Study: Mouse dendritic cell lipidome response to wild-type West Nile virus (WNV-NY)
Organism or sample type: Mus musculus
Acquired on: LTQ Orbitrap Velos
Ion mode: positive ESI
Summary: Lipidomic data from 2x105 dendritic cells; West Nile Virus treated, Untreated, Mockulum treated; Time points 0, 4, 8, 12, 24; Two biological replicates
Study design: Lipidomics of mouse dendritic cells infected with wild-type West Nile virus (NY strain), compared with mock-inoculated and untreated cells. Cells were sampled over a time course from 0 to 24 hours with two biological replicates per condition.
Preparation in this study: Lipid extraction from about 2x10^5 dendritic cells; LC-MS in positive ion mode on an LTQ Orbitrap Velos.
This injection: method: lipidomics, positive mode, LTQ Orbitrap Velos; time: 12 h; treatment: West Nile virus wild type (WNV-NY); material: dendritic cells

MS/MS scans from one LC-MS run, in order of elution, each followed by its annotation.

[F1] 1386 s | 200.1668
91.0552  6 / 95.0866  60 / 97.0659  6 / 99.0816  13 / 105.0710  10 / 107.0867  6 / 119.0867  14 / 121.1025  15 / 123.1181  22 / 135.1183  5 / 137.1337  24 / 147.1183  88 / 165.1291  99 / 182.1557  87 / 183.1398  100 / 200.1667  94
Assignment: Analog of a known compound (NCC1(CC(=O)O)CC2CCC2C1); mass difference +16.0313, +CH4. Likely C11H21NO2, observed as [M+H]+. The formula is firmer than the structure.
Peak assignments: 91.0552 = C7H7+; 95.0866 = C7H11+; 97.0659 = C6H9O+; 99.0816 = C6H11O+; 105.0710 = C8H9+ (C3H13NO2 lost); 107.0867 = C8H11+ (C3H11NO2 lost); 121.1025 = C9H13+ (C2H9NO2 lost); 123.1181 = C9H15+ (C2H7NO2 lost); 137.1337 = C10H17+ (CH5NO2 lost); 147.1183 = C11H15+ (2 H2O + NH3 lost); 165.1291 = C11H17O+ (H2O + NH3 lost); 182.1557 = C11H20NO+ (H2O lost); 183.1398 = C11H19O2+ (NH3 lost); 200.1667 = precursor

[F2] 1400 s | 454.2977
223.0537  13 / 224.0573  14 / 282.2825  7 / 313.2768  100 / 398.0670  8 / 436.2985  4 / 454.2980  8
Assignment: LPE 16:0, C21H44NO7P, [M+H]+; lysophosphatidylethanolamine by its class-specific fragments.
Peak assignments: 223.0537 = C11H12O3P+; 282.2825 = C18H36NO+; 313.2768 = C19H37O3+; 454.2980 = precursor

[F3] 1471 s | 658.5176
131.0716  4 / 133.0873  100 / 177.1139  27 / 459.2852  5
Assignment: Ion C33H72NO11+, likely [M+NH4]+ of C33H68O11; structure open. Likely class: Organooxygen compounds.
Peak assignments: 131.0716 = C6H11O3+; 133.0873 = C6H13O3+; 177.1139 = C8H17O4+; 459.2852 = C20H43O11+
Structure candidates for C33H68O11 [M+NH4]+, most likely first: CC(C)CCCCCCCCCCOCCOCCOCCOCCOCCOCCOCCOCCOCCOCCO: 24%; C13-Alcohol-10-ethoxylate, CCCCCCCCCCCCCOCCOCCOCCOCCOCCOCCOCCOCCOCCOCCO: 20%; not listed: 56%

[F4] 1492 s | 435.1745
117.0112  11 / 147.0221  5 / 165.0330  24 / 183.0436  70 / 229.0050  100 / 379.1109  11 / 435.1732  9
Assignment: Ion C19H33O7P2+, likely [M+H]+ of C19H32O7P2; structure open. Likely class: Benzene and substituted derivatives.
Peak assignments: 147.0221 = C5H8O3P+; 165.0330 = C5H10O4P+; 379.1109 = C15H25O7P2+ (C4H8 lost); 435.1732 = precursor
Structure candidates for C19H32O7P2 [M+H]+, most likely first: CC(C)(C)c1ccc(OP2OCC(CO)(COP(O)O)CO2)c(C(C)(C)C)c1 (in silico): 20%; not listed: 80%

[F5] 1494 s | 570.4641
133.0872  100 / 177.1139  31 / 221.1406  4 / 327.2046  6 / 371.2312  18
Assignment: Ion C29H64NO9+, likely [M+NH4]+ of C29H60O9; structure open. Likely class: Organooxygen compounds.
Peak assignments: 133.0872 = C6H13O3+; 177.1139 = C8H17O4+; 221.1406 = C10H21O5+; 327.2046 = C14H31O8+; 371.2312 = C16H35O9+
Structure candidates for C29H60O9 [M+NH4]+, most likely first: CCCCCCCCCCCC(C)OCCOCCOCCOCCOCCOCCOCCOCCO: 27%; CCCCCCCCCCCCCOCCOCCOCCOCCOCCOCCOCCOCCO: 18%; not listed: 55%

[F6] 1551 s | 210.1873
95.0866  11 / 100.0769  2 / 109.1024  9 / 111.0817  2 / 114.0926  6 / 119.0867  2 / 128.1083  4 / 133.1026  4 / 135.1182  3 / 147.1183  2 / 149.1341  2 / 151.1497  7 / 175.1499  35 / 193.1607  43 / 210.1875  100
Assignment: The ion is C13H24NO+.
Peak assignments: 95.0866 = C7H11+; 100.0769 = C5H10NO+; 109.1024 = C8H13+; 111.0817 = C7H11O+ (C6H13N lost); 114.0926 = C6H12NO+ (C7H12 lost); 128.1083 = C7H14NO+ (C6H10 lost); 133.1026 = C10H13+ (C3H11NO lost); 135.1182 = C10H15+ (C3H9NO lost); 147.1183 = C11H15+ (C2H9NO lost); 149.1341 = C11H17+ (C2H7NO lost); 151.1497 = C11H19+ (C2H5NO lost); 175.1499 = C13H19+ (H2O + NH3 lost); 193.1607 = C13H21O+ (NH3 lost); 210.1875 = precursor

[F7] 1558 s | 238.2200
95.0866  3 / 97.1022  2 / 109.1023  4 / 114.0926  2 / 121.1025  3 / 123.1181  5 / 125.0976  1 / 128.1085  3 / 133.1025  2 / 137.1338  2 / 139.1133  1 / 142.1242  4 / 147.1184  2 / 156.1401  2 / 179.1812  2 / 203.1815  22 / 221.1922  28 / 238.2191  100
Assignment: The ion is C15H28NO+.
Peak assignments: 95.0866 = C7H11+; 97.1022 = C7H13+; 109.1023 = C8H13+; 114.0926 = C6H12NO+; 121.1025 = C9H13+; 123.1181 = C9H15+; 125.0976 = C8H13O+; 128.1085 = C7H14NO+; 137.1338 = C10H17+; 139.1133 = C9H15O+ (C6H13N lost); 142.1242 = C8H16NO+ (C7H12 lost); 156.1401 = C9H18NO+ (C6H10 lost); 179.1812 = C13H23+ (C2H5NO lost); 203.1815 = C15H23+ (H2O + NH3 lost); 221.1922 = C15H25O+ (NH3 lost); 238.2191 = precursor

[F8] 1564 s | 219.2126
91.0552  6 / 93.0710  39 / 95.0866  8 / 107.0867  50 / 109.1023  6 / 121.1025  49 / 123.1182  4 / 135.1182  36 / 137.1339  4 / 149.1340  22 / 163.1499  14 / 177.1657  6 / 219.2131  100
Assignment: The ion is C16H27+.
Peak assignments: 91.0552 = C7H7+; 93.0710 = C7H9+; 95.0866 = C7H11+; 107.0867 = C8H11+; 109.1023 = C8H13+; 121.1025 = C9H13+ (C7H14 lost); 123.1182 = C9H15+ (C7H12 lost); 135.1182 = C10H15+ (C6H12 lost); 137.1339 = C10H17+ (C6H10 lost); 149.1340 = C11H17+ (C5H10 lost); 163.1499 = C12H19+ (C4H8 lost); 177.1657 = C13H21+ (C3H6 lost); 219.2131 = precursor

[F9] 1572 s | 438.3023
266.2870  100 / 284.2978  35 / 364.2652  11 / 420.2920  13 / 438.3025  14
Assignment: Lipid LPE O-16:1 (C21H44NO6P, [M+H]+); chains and positions are not fixed.
Peak assignments: 266.2870 = C18H36N+; 284.2978 = C18H38NO+; 364.2652 = C18H39NO4P+ (C3H6O2 lost); 420.2920 = C21H43NO5P+ (H2O lost); 438.3025 = precursor

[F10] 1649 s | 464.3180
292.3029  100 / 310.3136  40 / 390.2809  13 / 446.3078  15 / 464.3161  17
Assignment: Lipid LPE O-18:2 (C23H46NO6P, [M+H]+); chains and positions are not fixed.
Peak assignments: 292.3029 = C20H38N+; 310.3136 = C20H40NO+; 390.2809 = C20H41NO4P+ (C3H6O2 lost); 446.3078 = C23H45NO5P+ (H2O lost); 464.3161 = precursor

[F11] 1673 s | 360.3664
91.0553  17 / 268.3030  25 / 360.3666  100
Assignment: [M]+ of C25H46N: Cetalkonium, CCCCCCCCCCCCCCCC[N+](C)(C)Cc1ccccc1, or an isomer much like it. Likely class: Benzene and substituted derivatives.
Peak assignments: 91.0553 = C7H7+; 268.3030 = C18H38N+ (C7H8 lost); 360.3666 = precursor
Structure candidates for C25H46N [M]+, most likely first: Cetalkonium, CCCCCCCCCCCCCCCC[N+](C)(C)Cc1ccccc1: 46%; not listed: 54%

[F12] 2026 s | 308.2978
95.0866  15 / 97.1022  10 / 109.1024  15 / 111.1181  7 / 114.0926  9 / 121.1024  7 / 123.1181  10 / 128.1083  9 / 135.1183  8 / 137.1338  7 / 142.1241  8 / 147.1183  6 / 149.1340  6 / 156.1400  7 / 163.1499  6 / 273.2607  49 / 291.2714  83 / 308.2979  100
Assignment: The ion is C20H38NO+.
Peak assignments: 95.0866 = C7H11+; 97.1022 = C7H13+; 109.1024 = C8H13+; 111.1181 = C8H15+; 114.0926 = C6H12NO+; 121.1024 = C9H13+; 123.1181 = C9H15+; 128.1083 = C7H14NO+; 135.1183 = C10H15+; 137.1338 = C10H17+; 142.1241 = C8H16NO+; 147.1183 = C11H15+; 149.1340 = C11H17+; 156.1400 = C9H18NO+; 163.1499 = C12H19+; 273.2607 = C20H33+ (H2O + NH3 lost); 291.2714 = C20H35O+ (NH3 lost); 308.2979 = precursor

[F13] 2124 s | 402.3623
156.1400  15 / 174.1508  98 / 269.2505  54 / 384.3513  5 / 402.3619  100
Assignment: Ion C23H48NO4+, likely [M+H]+ of C23H47NO4; structure open.
Peak assignments: 156.1400 = C9H18NO+; 174.1508 = C9H20NO2+; 269.2505 = C17H33O2+; 384.3513 = C23H46NO3+ (H2O lost); 402.3619 = precursor

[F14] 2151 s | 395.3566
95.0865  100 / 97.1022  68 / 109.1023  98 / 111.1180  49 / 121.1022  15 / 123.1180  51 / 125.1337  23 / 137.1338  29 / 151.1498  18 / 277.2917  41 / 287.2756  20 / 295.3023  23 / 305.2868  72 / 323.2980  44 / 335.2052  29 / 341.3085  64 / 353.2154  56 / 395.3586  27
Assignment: The ion is C25H47O3+.
Peak assignments: 95.0865 = C7H11+; 97.1022 = C7H13+; 109.1023 = C8H13+; 111.1180 = C8H15+; 121.1022 = C9H13+; 123.1180 = C9H15+; 125.1337 = C9H17+; 137.1338 = C10H17+; 151.1498 = C11H19+; 277.2917 = C20H37+; 295.3023 = C20H39O+; 305.2868 = C21H37O+ (C4H10O2 lost); 323.2980 = C21H39O2+ (C4H8O lost); 341.3085 = C21H41O3+ (C4H6 lost); 395.3586 = precursor

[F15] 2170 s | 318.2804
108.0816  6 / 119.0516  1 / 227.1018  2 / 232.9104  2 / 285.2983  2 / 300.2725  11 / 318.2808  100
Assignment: Tentative composition C21H36NO+.
Peak assignments: 108.0816 = C7H10N+; 119.0516 = C8H7O+; 300.2725 = C21H34N+ (H2O lost); 318.2808 = precursor

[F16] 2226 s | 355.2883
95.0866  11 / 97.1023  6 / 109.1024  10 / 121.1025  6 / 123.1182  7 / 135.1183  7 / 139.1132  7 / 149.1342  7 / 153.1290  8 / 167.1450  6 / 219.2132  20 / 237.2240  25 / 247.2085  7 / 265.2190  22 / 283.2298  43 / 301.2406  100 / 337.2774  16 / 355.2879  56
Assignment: The ion is C21H39O4+.
Peak assignments: 95.0866 = C7H11+; 97.1023 = C7H13+; 109.1024 = C8H13+; 121.1025 = C9H13+; 123.1182 = C9H15+; 135.1183 = C10H15+; 139.1132 = C9H15O+; 149.1342 = C11H17+; 153.1290 = C10H17O+; 167.1450 = C11H19O+; 219.2132 = C16H27+; 237.2240 = C16H29O+; 265.2190 = C17H29O2+ (C4H10O2 lost); 283.2298 = C17H31O3+ (C4H8O lost); 301.2406 = C17H33O4+ (C4H6 lost); 337.2774 = C21H37O3+ (H2O lost); 355.2879 = precursor
Structure candidates for C21H38O4 [M+H]+, most likely first: 1,6-dioxacyclotricosane-7,23-dione, O=C1CCCCCCCCCCCCCCCC(=O)OCCCCO1: 13%; not listed: 87%

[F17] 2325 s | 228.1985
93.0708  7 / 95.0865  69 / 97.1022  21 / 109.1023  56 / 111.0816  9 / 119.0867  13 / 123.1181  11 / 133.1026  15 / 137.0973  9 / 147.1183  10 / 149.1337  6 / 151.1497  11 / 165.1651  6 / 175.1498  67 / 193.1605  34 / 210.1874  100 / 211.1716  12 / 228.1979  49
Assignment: Formula only (level 4): C13H25NO2, [M+H]+.
Peak assignments: 93.0708 = C7H9+; 95.0865 = C7H11+; 97.1022 = C7H13+; 109.1023 = C8H13+; 111.0816 = C7H11O+; 119.0867 = C9H11+; 123.1181 = C9H15+; 133.1026 = C10H13+ (C3H13NO2 lost); 147.1183 = C11H15+ (C2H11NO2 lost); 149.1337 = C11H17+ (C2H9NO2 lost); 151.1497 = C11H19+ (C2H7NO2 lost); 165.1651 = C12H21+ (CH5NO2 lost); 175.1498 = C13H19+ (2 H2O + NH3 lost); 193.1605 = C13H21O+ (H2O + NH3 lost); 210.1874 = C13H24NO+ (H2O lost); 211.1716 = C13H23O2+ (NH3 lost); 228.1979 = precursor

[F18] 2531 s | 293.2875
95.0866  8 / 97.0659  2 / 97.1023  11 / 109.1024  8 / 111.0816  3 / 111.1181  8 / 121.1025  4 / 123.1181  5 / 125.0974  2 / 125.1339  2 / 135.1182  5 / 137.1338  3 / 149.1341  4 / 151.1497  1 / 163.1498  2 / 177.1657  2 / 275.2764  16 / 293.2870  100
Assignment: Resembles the [M+H-H2O]+ spectrum of Lactobacillic acid (CCCCCCC1CC1CCCCCCCCCC(=O)O, m/z 279.2682); the precursor differs by +CH2. Ion formula C20H37O+. Likely change: one more CH2 (methylated form or homolog).
Peak assignments: 95.0866 = C7H11+; 97.0659 = C6H9O+; 97.1023 = C7H13+; 109.1024 = C8H13+; 111.0816 = C7H11O+; 111.1181 = C8H15+; 121.1025 = C9H13+; 123.1181 = C9H15+; 125.0974 = C8H13O+; 125.1339 = C9H17+; 135.1182 = C10H15+; 137.1338 = C10H17+; 149.1341 = C11H17+; 151.1497 = C11H19+; 163.1498 = C12H19+; 177.1657 = C13H21+; 275.2764 = C20H35+ (H2O lost); 293.2870 = precursor

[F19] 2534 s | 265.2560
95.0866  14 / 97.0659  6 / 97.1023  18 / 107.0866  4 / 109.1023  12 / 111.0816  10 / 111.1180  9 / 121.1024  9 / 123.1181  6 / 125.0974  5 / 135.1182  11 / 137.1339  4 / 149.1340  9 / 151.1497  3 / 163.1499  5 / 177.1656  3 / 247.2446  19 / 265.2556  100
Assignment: Level 3: related to the [M+H-H2O]+ ion of Lactobacillic acid, CCCCCCC1CC1CCCCCCCCCC(=O)O, with -CH2 (-14.0157 Da). Ion formula C18H33O+.
Peak assignments: 95.0866 = C7H11+; 97.0659 = C6H9O+; 97.1023 = C7H13+; 107.0866 = C8H11+; 109.1023 = C8H13+; 111.0816 = C7H11O+; 111.1180 = C8H15+; 121.1024 = C9H13+; 123.1181 = C9H15+; 125.0974 = C8H13O+; 135.1182 = C10H15+; 137.1339 = C10H17+; 149.1340 = C11H17+; 151.1497 = C11H19+; 163.1499 = C12H19+; 177.1656 = C13H21+ (C5H12O lost); 247.2446 = C18H31+ (H2O lost); 265.2556 = precursor

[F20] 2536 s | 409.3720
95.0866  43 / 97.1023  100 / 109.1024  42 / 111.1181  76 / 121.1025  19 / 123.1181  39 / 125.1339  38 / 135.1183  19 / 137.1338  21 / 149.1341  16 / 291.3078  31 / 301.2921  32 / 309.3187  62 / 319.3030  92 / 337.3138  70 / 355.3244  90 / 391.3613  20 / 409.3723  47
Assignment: The ion is C26H49O3+.
Peak assignments: 95.0866 = C7H11+; 97.1023 = C7H13+; 109.1024 = C8H13+; 111.1181 = C8H15+; 121.1025 = C9H13+; 123.1181 = C9H15+; 125.1339 = C9H17+; 135.1183 = C10H15+; 137.1338 = C10H17+; 149.1341 = C11H17+; 291.3078 = C21H39+; 309.3187 = C21H41O+; 319.3030 = C22H39O+ (C4H10O2 lost); 337.3138 = C22H41O2+ (C4H8O lost); 355.3244 = C22H43O3+ (C4H6 lost); 391.3613 = C26H47O2+ (H2O lost); 409.3723 = precursor

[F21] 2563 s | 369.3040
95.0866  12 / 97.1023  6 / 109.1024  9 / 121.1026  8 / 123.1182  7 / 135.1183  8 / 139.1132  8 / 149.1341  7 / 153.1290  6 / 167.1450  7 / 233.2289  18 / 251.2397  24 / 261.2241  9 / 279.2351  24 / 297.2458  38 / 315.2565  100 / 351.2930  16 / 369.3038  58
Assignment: The ion is C22H41O4+.
Peak assignments: 95.0866 = C7H11+; 97.1023 = C7H13+; 109.1024 = C8H13+; 121.1026 = C9H13+; 123.1182 = C9H15+; 135.1183 = C10H15+; 139.1132 = C9H15O+; 149.1341 = C11H17+; 153.1290 = C10H17O+; 167.1450 = C11H19O+; 233.2289 = C17H29+; 251.2397 = C17H31O+; 279.2351 = C18H31O2+ (C4H10O2 lost); 297.2458 = C18H33O3+ (C4H8O lost); 315.2565 = C18H35O4+ (C4H6 lost); 351.2930 = C22H39O3+ (H2O lost); 369.3038 = precursor
Structure candidates, most likely first: 1,6-dioxacyclotetracosane-7,24-dione, O=C1CCCCCCCCCCCCCCCCC(=O)OCCCCO1 as [M+H]+: 14%; O=C(O)CCCCCCCCCCCCCCCCC(=O)OCCCCO as [M+H-H2O]+ (in silico): 4%; not listed: 82%

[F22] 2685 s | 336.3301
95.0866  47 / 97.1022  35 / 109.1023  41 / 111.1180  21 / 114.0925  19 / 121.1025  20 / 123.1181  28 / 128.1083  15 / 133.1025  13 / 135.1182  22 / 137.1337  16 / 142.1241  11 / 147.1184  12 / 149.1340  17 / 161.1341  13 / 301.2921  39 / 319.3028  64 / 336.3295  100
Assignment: Tentative composition C22H42NO+.
Peak assignments: 95.0866 = C7H11+; 97.1022 = C7H13+; 109.1023 = C8H13+; 111.1180 = C8H15+; 114.0925 = C6H12NO+; 121.1025 = C9H13+; 123.1181 = C9H15+; 128.1083 = C7H14NO+; 133.1025 = C10H13+; 135.1182 = C10H15+; 137.1337 = C10H17+; 142.1241 = C8H16NO+; 147.1184 = C11H15+; 149.1340 = C11H17+; 161.1341 = C12H17+; 301.2921 = C22H37+ (H2O + NH3 lost); 319.3028 = C22H39O+ (NH3 lost); 336.3295 = precursor

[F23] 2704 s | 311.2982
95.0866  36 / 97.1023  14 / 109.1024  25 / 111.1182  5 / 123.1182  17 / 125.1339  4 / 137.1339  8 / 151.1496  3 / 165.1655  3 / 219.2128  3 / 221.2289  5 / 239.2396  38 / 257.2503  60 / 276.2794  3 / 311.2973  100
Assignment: The ion is C20H39O2+.
Peak assignments: 95.0866 = C7H11+; 97.1023 = C7H13+; 109.1024 = C8H13+; 111.1182 = C8H15+; 123.1182 = C9H15+; 125.1339 = C9H17+; 137.1339 = C10H17+; 151.1496 = C11H19+; 165.1655 = C12H21+; 221.2289 = C16H29+ (C4H10O2 lost); 239.2396 = C16H31O+ (C4H8O lost); 257.2503 = C16H33O2+ (C4H6 lost); 311.2973 = precursor

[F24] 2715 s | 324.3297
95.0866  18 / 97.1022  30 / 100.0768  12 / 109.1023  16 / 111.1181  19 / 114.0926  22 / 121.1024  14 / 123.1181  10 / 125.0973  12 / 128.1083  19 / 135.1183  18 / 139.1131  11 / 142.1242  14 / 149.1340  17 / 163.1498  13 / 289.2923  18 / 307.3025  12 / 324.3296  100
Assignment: Tentative composition C21H42NO+.
Peak assignments: 95.0866 = C7H11+; 97.1022 = C7H13+; 100.0768 = C5H10NO+; 109.1023 = C8H13+; 111.1181 = C8H15+; 114.0926 = C6H12NO+; 121.1024 = C9H13+; 123.1181 = C9H15+; 125.0973 = C8H13O+; 128.1083 = C7H14NO+; 135.1183 = C10H15+; 139.1131 = C9H15O+; 142.1242 = C8H16NO+; 149.1340 = C11H17+; 163.1498 = C12H19+; 289.2923 = C21H37+ (H2O + NH3 lost); 307.3025 = C21H39O+ (NH3 lost); 324.3296 = precursor

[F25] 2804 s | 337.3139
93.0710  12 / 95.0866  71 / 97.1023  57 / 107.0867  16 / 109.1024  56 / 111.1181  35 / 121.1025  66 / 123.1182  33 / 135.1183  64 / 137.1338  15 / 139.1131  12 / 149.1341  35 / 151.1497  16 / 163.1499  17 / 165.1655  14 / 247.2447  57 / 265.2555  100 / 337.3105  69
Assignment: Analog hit: FA 18:1 ethyl ester | [M+H]+ | delta +26.0157 | +C2H2. Likely C22H40O2, observed as [M+H]+. Reads as C2H2 more (two carbons and a double bond). The scaffold is a hypothesis.
Peak assignments: 93.0710 = C7H9+; 95.0866 = C7H11+; 97.1023 = C7H13+; 107.0867 = C8H11+; 109.1024 = C8H13+; 111.1181 = C8H15+; 121.1025 = C9H13+; 123.1182 = C9H15+; 135.1183 = C10H15+; 137.1338 = C10H17+; 139.1131 = C9H15O+; 149.1341 = C11H17+; 151.1497 = C11H19+; 163.1499 = C12H19+; 165.1655 = C12H21+; 247.2447 = C18H31+ (C4H10O2 lost); 265.2555 = C18H33O+ (C4H8O lost); 337.3105 = precursor

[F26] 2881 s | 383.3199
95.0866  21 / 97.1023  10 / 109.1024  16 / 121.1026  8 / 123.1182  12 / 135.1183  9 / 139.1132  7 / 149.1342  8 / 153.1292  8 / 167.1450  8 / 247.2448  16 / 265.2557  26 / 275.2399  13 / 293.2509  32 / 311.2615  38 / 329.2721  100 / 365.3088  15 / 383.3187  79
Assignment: The ion is C23H43O4+.
Peak assignments: 95.0866 = C7H11+; 97.1023 = C7H13+; 109.1024 = C8H13+; 121.1026 = C9H13+; 123.1182 = C9H15+; 135.1183 = C10H15+; 139.1132 = C9H15O+; 149.1342 = C11H17+; 153.1292 = C10H17O+; 167.1450 = C11H19O+; 247.2448 = C18H31+; 265.2557 = C18H33O+; 293.2509 = C19H33O2+ (C4H10O2 lost); 311.2615 = C19H35O3+ (C4H8O lost); 329.2721 = C19H37O4+ (C4H6 lost); 365.3088 = C23H41O3+ (H2O lost); 383.3187 = precursor

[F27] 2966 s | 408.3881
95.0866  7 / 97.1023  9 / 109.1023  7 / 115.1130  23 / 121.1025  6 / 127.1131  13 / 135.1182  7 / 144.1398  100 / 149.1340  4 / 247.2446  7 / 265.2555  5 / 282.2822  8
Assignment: The ion is C26H50NO2+.
Peak assignments: 95.0866 = C7H11+; 97.1023 = C7H13+; 109.1023 = C8H13+; 115.1130 = C7H15O+; 121.1025 = C9H13+; 127.1131 = C8H15O+; 135.1182 = C10H15+; 144.1398 = C8H18NO+; 149.1340 = C11H17+; 247.2446 = C18H31+; 265.2555 = C18H33O+; 282.2822 = C18H36NO+

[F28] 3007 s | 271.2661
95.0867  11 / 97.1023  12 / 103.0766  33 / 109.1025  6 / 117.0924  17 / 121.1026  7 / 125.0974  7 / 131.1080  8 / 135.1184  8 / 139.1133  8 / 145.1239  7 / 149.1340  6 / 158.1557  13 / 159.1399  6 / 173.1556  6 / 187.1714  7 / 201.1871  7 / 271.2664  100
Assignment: Ion C17H35O2+, likely [M+H]+ of C17H34O2; structure open. Likely class: Fatty Acyls.
Peak assignments: 95.0867 = C7H11+; 97.1023 = C7H13+; 103.0766 = C5H11O2+; 109.1025 = C8H13+; 117.0924 = C6H13O2+; 121.1026 = C9H13+; 125.0974 = C8H13O+; 131.1080 = C7H15O2+; 135.1184 = C10H15+; 139.1133 = C9H15O+; 145.1239 = C8H17O2+; 149.1340 = C11H17+; 159.1399 = C9H19O2+; 173.1556 = C10H21O2+ (C7H14 lost); 187.1714 = C11H23O2+ (C6H12 lost); 201.1871 = C12H25O2+ (C5H10 lost); 271.2664 = precursor

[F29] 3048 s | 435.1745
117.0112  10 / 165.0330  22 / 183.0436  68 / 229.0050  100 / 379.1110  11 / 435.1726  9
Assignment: Ion C19H33O7P2+, likely [M+H]+ of C19H32O7P2; structure open. Likely class: Benzene and substituted derivatives.
Peak assignments: 165.0330 = C5H10O4P+; 379.1110 = C15H25O7P2+ (C4H8 lost); 435.1726 = precursor
Structure candidates for C19H32O7P2 [M+H]+, most likely first: CC(C)(C)c1ccc(OP2OCC(CO)(COP(O)O)CO2)c(C(C)(C)C)c1 (in silico): 20%; not listed: 80%
